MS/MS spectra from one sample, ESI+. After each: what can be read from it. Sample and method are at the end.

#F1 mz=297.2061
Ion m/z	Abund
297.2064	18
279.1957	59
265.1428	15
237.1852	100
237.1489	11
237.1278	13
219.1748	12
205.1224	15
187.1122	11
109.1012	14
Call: Ion formula C17H29O4+; adduct and structure open. (p = 0.99). Elutes at 19.3 min.

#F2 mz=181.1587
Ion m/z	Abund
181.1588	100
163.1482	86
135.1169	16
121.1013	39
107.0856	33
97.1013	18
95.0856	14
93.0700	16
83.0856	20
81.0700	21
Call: Ion formula C12H21O+; adduct and structure open. (p = 1.00). Elutes at 19.3 min.

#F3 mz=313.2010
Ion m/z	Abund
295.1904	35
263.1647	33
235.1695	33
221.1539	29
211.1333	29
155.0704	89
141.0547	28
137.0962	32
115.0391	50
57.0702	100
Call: Ion formula probably C17H29O5+. (p = 0.75). Elutes at 19.3 min.

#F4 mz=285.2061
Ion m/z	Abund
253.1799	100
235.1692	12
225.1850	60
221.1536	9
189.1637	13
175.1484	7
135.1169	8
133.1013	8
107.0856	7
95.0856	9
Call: Ion C16H29O4+, likely [M+H]+ of C16H28O4; structure open. (p = 0.92). Elutes at 19.3 min.

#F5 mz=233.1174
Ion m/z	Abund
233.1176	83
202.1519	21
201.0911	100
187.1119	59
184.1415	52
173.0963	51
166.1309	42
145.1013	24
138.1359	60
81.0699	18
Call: Ion formula C14H17O3+; adduct and structure open. (p = 1.00). Elutes at 19.3 min.

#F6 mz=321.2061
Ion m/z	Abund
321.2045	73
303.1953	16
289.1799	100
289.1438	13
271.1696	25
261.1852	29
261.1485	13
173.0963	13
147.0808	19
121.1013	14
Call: Ion formula C19H29O4+; adduct and structure open. (p = 1.00). Elutes at 19.3 min.

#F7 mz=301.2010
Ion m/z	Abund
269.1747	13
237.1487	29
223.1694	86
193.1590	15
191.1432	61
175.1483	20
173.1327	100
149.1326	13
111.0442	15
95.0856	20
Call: Ion C16H29O5+, likely [M+H]+ of C16H28O5; structure open. (p = 0.95). Elutes at 19.3 min.

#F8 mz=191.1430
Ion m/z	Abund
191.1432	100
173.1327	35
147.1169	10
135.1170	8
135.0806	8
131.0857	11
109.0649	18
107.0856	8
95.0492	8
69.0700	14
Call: Ion formula C13H19O+; adduct and structure open. (p = 1.00) Co-elutes with F7, which gives this ion as a fragment: possibly formed in the source. Elutes at 19.3 min.

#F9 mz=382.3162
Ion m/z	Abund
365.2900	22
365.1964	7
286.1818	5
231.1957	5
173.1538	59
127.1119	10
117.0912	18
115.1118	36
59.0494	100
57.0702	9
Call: Ion C19H44NO6+, likely [M+NH4]+ of C19H40O6; structure open. (p = 0.95). Elutes at 19.3 min.
Possible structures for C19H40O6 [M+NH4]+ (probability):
  21% 5,8,11,14-tetramethyl-4,7,10,13,16-pentaoxaicosan-2-ol, CCCCOCC(C)OCC(C)OCC(C)OCC(C)OCC(C)O
  10% CCCCOC(C)COC(C)COC(C)COC(C)COC(C)CO
  6% CC(C)COC(C)COC(C)COC(C)COC(C)COC(C)CO
  63% other

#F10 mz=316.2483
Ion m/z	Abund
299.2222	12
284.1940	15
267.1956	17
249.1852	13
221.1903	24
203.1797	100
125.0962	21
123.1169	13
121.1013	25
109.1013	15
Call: Ion formula C17H34NO4+; adduct and structure open. (p = 1.00). Elutes at 19.4 min.

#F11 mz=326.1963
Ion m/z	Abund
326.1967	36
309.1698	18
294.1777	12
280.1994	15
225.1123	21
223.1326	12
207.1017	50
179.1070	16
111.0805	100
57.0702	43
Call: Ion formula probably C17H28NO5+. (p = 0.88). Elutes at 19.4 min.

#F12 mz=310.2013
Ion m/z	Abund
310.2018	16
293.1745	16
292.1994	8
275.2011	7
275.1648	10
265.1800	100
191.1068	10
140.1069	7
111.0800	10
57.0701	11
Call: Ion formula C17H28NO4+; adduct and structure open. (p = 0.97). Elutes at 19.4 min.

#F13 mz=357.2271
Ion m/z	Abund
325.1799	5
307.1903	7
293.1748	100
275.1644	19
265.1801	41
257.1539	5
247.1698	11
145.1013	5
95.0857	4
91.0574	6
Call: Ion C19H33O6+, likely [M+H]+ of C19H32O6; structure open. (p = 0.93). Elutes at 19.4 min.

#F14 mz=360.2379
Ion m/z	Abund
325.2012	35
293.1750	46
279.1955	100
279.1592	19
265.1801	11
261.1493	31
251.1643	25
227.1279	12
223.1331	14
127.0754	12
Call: Ion C18H34NO6+, likely [M+NH4]+ of C18H30O6; structure open. (p = 0.92). Elutes at 19.4 min.

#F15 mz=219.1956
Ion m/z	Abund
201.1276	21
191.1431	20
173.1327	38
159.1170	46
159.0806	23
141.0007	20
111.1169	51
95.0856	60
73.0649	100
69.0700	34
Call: Ion C12H27O3+, likely [M+H]+ of C12H26O3; structure open. (p = 0.95). Elutes at 19.4 min.
Possible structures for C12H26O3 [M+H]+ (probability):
  15% 8,8-Dimethoxy-2,6-dimethyl-2-octanol, COC(CC(C)CCCC(C)(C)O)OC
  85% other

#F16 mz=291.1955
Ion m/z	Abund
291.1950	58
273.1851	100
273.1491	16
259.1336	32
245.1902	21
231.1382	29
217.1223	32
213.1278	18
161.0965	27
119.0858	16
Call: Ion formula C18H27O3+; adduct and structure open. (p = 1.00). Elutes at 19.4 min.
Possible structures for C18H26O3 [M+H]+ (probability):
  5% CCC=CCC1C(=O)C=CC1=CCCCCCCC(=O)O
  4% Ecklonialactone A, CCC1OC(=O)CCCCC=CCC=CC2C1CC1OC12
  91% other

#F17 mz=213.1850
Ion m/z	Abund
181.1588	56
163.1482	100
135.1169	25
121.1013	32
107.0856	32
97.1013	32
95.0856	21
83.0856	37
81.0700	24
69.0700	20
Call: Ion formula C13H25O2+; adduct and structure open. (p = 1.00). Elutes at 19.4 min.
Possible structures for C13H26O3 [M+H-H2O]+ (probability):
  7% methyl 5-hydroxydodecanoate, CCCCCCCC(O)CCCC(=O)OC
  5% methyl 10-hydroxydodecanoate, CCC(O)CCCCCCCCC(=O)OC
  3% methyl 4-hydroxydodecanoate, CCCCCCCCC(O)CCC(=O)OC
  85% other

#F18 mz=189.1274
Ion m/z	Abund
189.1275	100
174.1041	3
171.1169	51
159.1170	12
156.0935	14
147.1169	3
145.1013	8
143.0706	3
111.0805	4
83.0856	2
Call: Ion formula C13H17O+; adduct and structure open. (p = 1.00). Elutes at 19.5 min.

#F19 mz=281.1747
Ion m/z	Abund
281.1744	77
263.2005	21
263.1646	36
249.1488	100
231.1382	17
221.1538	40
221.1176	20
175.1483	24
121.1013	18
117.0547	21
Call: Ion formula C16H25O4+; adduct and structure open. (p = 1.00). Elutes at 19.5 min.

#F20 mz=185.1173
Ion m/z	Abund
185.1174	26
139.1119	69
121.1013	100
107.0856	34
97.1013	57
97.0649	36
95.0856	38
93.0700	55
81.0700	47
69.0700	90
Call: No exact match. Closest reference: FA 13:1;O2 ([M+H-H2O]+ 227.1642), shifted by -42.0470 (-C3H6). Ion formula C10H17O3+. Treat the relationship as a lead only. Elutes at 19.5 min.

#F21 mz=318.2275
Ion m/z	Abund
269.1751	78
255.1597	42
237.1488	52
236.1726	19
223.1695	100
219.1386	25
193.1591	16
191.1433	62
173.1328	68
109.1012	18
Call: Ion formula C16H32NO5+; adduct and structure open. (p = 1.00). Elutes at 19.5 min.

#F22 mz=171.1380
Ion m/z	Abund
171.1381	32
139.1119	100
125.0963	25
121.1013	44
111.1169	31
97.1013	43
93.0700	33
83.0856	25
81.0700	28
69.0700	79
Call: Ion formula C10H19O2+; adduct and structure open. (p = 1.00). Elutes at 19.6 min.

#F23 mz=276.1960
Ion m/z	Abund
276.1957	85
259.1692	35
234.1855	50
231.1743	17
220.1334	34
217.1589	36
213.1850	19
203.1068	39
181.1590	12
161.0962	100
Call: Ion formula C17H26NO2+; adduct and structure open. (p = 0.98). Elutes at 19.6 min.

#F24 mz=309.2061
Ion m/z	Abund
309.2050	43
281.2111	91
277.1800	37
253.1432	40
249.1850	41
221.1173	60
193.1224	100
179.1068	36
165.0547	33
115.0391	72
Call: Ion formula C18H29O4+; adduct and structure open. (p = 1.00). Elutes at 19.6 min.

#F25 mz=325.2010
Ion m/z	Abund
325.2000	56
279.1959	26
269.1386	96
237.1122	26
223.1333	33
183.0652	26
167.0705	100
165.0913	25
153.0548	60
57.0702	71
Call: Ion formula C18H29O5+; adduct and structure open. (p = 0.99). Elutes at 19.6 min.

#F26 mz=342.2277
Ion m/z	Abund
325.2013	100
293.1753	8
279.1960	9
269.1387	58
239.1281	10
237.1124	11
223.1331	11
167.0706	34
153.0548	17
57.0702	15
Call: Ion C18H32NO5+, likely [M+NH4]+ of C18H28O5; structure open. (p = 0.96). Elutes at 19.6 min.

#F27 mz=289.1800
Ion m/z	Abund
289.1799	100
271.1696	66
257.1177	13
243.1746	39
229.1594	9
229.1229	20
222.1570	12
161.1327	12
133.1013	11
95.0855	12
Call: Ion formula C18H25O3+; adduct and structure open. (p = 0.99). Elutes at 19.6 min.

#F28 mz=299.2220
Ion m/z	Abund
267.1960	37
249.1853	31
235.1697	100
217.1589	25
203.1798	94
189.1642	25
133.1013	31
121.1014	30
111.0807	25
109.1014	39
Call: Ion formula C17H31O4+; adduct and structure open. (p = 1.00). Elutes at 19.6 min.

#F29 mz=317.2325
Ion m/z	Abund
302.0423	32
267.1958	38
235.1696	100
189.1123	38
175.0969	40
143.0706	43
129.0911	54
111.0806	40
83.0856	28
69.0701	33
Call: Ion C17H33O5+, likely [M+H]+ of C17H32O5; structure open. (p = 0.97). Elutes at 19.6 min.

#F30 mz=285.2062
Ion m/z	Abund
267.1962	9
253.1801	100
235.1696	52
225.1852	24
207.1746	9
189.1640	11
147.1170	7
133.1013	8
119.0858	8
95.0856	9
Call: Ion C16H29O4+, likely [M+H]+ of C16H28O4; structure open. (p = 0.94). Elutes at 19.7 min.

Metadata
Listed for the study as a whole: Synechococcus, environmental samples
Mass spectrometer: Q Exactive HF
Preparation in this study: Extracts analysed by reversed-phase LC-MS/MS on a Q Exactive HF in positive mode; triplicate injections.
This injection: method: positive mode LC-MS/MS, Q Exactive HF
Title: DOM Interlab-LCMS 2021 - Lab24
Tags: InterLab Study, DOM
Repository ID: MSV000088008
